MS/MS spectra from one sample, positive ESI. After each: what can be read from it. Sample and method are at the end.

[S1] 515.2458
HIGH (30-100%):
186.1237 [C8H16N3O2+], 302.1343
MID (10-30%):
127.0854, 155.0810 [C7H11N2O2+], 303.1389
LOW (0-10%):
70.0657 [C4H8N+], 141.1024, 148.0593, 169.0965 [C8H13N2O2+], 205.0810 [C7H13N2O5+]
Ion C21H35N6O9+, likely [M+H]+ of C21H34N6O9; structure open. Likely class: Carboxylic acids and derivatives. Eluted at 0.8 min.
Structure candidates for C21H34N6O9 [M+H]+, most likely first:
CC(C)C(NC(=O)C(N)CC(N)=O)C(=O)N1CCCC1C(=O)NCC(=O)NC(CCC(=O)O)C(=O)O (in silico) (0.21)
something else (0.79)

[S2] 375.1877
HIGH (30-100%):
102.0544 [C4H8NO2+], 132.1019 [C6H14NO2+], 136.0387 [C7H6NO2+], 139.0494 [C6H7N2O2+], 157.0607 [C6H9N2O3+], 171.0761 [C7H11N2O3+], 181.0605 [C8H9N2O3+], 199.0714 [C8H11N2O4+], 209.0546, 216.0973 [C8H14N3O4+]
Ion C15H27N4O7+, likely [M+H]+ of C15H26N4O7; structure open. Eluted at 0.9 min.
Structure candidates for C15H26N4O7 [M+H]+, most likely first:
Asn-Glu-Leu, CC(C)CC(NC(=O)C(CCC(=O)O)NC(=O)C(N)CC(N)=O)C(=O)O (0.13)
Asn-Glu-Ile, CCC(C)C(NC(=O)C(CCC(=O)O)NC(=O)C(N)CC(N)=O)C(=O)O (0.09)
something else (0.78)

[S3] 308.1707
HIGH (30-100%):
212.1276 [C11H18NO3+ (C2H8O4 lost)], 230.1390 [C11H20NO4+ (C2H6O3 lost)], 272.1494 [C13H22NO5+ (2 H2O lost)], 290.1596 [C13H24NO6+ (H2O lost)]
MID (10-30%):
102.0537, 128.1068 [C7H14NO+], 143.0566, 146.1176 [C7H16NO2+], 161.0676, 168.1013 [C9H14NO2+]
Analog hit: a known compound | CC(C)(C)C(N)C(=O)OCC(=O)C(O)C(O)C(O)CO | [M+H]+ | delta +14.0157 | +CH2. Likely C13H25NO7, observed as [M+H]+. The link is tentative. Eluted at 1.0 min.

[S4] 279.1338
HIGH (30-100%):
136.0751 [C8H10NO+ tyrosine immonium]
MID (10-30%):
91.0545 [C7H7+ benzyl/tropylium], 116.0703 [C5H10NO2+ (*N1CCCC1C(=O)O)], 119.0487 [C8H7O+]
LOW (0-10%):
70.0660 [C4H8N+ pyrrolinium (proline/pyrrolidine immonium)], 107.0488, 117.0734, 118.0654 [C8H8N+], 137.0785, 147.0425 [C9H7O2+]
[M+H]+ of tyrosyl-proline (C14H18N2O4); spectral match. NC(Cc1ccc(O)cc1)C(=O)N1CCCC1C(=O)O. (Organic acids and derivatives / Carboxylic acids and derivatives). Eluted at 0.7 min.

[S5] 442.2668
HIGH (30-100%):
230.1130 [C9H16N3O4+]
MID (10-30%):
133.0609 [C4H9N2O3+], 185.1652 [C10H21N2O+], 213.0869 [C9H13N2O4+], 231.1161
LOW (0-10%):
70.0662 [C4H8N+], 86.0966 [C5H12N+], 186.1672, 213.1216, 213.1576
Ion C20H36N5O6+, likely [M+H]+ of C20H35N5O6; structure open. Eluted at 1.0 min.
Structure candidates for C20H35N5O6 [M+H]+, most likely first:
CCC(C)C(N)C(=O)NC(C(=O)N1CCCC1C(=O)NC(CC(N)=O)C(=O)O)C(C)C (in silico) (0.10)
CC(C)CC(N)C(=O)NC(C(=O)N1CCCC1C(=O)NC(CC(N)=O)C(=O)O)C(C)C (in silico) (0.07)
something else (0.83)

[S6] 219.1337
HIGH (30-100%):
86.0967 [C5H12N+], 132.1010 [C6H14NO2+ (C3H5NO2 lost)]
MID (10-30%):
60.0455 [C2H6NO+], 70.0658 [C4H8N+], 84.0810 [C5H10N+], 110.0715
LOW (0-10%):
83.0602 [C4H7N2+], 128.1062 [C7H14NO+ (C2H5NO3 lost)], 130.0651 [C9H8N+ (H11NO4 lost)], 173.1277 [C8H17N2O2+ (CH2O2 lost)]
Ion formula probably C9H19N2O4+. Likely class: Carboxylic acids and derivatives. Eluted at 0.6 min.

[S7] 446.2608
HIGH (30-100%):
117.1022 [C5H13N2O+], 183.1124 [C9H15N2O2+], 200.1386 [C9H18N3O2+], 211.1080 [C10H15N2O3+], 228.1340 [C10H18N3O3+]
MID (10-30%):
72.0818 [C4H10N+], 152.0683, 182.1282 [C9H16N3O+], 194.0818 [C10H12NO3+], 219.1337 [C9H19N2O4+]
Ion C19H36N5O7+, likely [M+H]+ of C19H35N5O7; structure open. Eluted at 0.9 min.
Structure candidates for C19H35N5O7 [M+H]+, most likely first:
CC(C)C(N)C(=O)NC(CCC(N)=O)C(=O)NC(C(=O)NC(C(=O)O)C(C)O)C(C)C (in silico) (0.19)
something else (0.81)

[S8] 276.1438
HIGH (30-100%):
112.0390 [C5H6NO2+], 136.0751 [C8H10NO+], 161.0673, 212.1266 [C11H18NO3+ (CH2O2 + H2O lost)], 230.1370 [C11H20NO4+ (CH2O2 lost)], 258.1330 [C12H20NO5+ (H2O lost)]
MID (10-30%):
84.0816 [C5H10N+], 86.0965 [C5H12N+], 87.0330, 128.1076 [C7H14NO+]
Composition C12H22NO6+; not identified further. Likely class: Carboxylic acids and derivatives. Eluted at 0.4 min.

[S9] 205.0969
HIGH (30-100%):
118.0649 [C8H8N+ (*c1c[nH]c2ccccc12)], 132.0802 [C9H10N+ (*Cc1c[nH]c2ccccc12)], 143.0729, 144.0800 [C10H10N+ (CH3NO2 lost)], 146.0597 [C9H8NO+ (C2H5NO lost)]
MID (10-30%):
115.0540 [C9H7+ (C2H6N2O2 lost)], 130.0649 [C9H8N+ indolylmethyl (quinolinium)], 142.0648 [C10H8N+ (CH5NO2 lost)], 159.0912 [C10H11N2+ tryptophan immonium], 170.0597 [C11H8NO+ (H2O + NH3 lost)]
[M+H]+ of Tryptophan (C11H12N2O2); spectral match. NC(Cc1c[nH]c2ccccc12)C(=O)O. Belongs to Organoheterocyclic compounds / Indoles and derivatives. Eluted at 0.9 min.

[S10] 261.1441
HIGH (30-100%):
70.0660 [C4H8N+], 84.0814 [C5H10N+], 86.0962 [C5H12N+], 130.0863 [C6H12NO2+], 147.1116 [C6H15N2O2+], 157.1323 [C8H17N2O+], 244.1658
MID (10-30%):
98.0606 [C5H8NO+], 129.1026, 200.1294 [C10H18NO3+ (CH3NO2 lost)]
Ion C11H21N2O5+, likely [M+H]+ of C11H20N2O5; structure open. Likely class: Carboxylic acids and derivatives. Eluted at 0.4 min.

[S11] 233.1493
HIGH (30-100%):
74.0609 [C3H8NO+], 86.0969 [C5H12N+], 132.1021 [C6H14NO2+]
MID (10-30%):
120.0798, 142.1219 [C8H16NO+ (C2H5NO3 lost)], 169.1346 [C9H17N2O+ (CH2O2 + H2O lost)], 187.1422 [C9H19N2O2+ (CH2O2 lost)]
LOW (0-10%):
84.0446 [C4H6NO+], 124.1130, 126.1266
Tentative: Threonylleucine (C10H20N2O4, [M+H]+), CC(C)CC(NC(=O)C(N)C(C)O)C(=O)O, or a close isomer. Class: Carboxylic acids and derivatives. Eluted at 0.7 min.

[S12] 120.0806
HIGH (30-100%):
91.0544 [C7H7+ (CH3N lost)], 103.0542 [C8H7+ (NH3 lost)]
MID (10-30%):
95.0491, 102.0465, 105.0449, 118.0640, 120.0807
LOW (0-10%):
77.0382 [C6H5+ (C2H5N lost)], 92.0570, 104.0564
Composition C8H10N+; not identified further. Eluted at 0.5 min.

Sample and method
Source: Mus musculus
Acquired on: impact
Study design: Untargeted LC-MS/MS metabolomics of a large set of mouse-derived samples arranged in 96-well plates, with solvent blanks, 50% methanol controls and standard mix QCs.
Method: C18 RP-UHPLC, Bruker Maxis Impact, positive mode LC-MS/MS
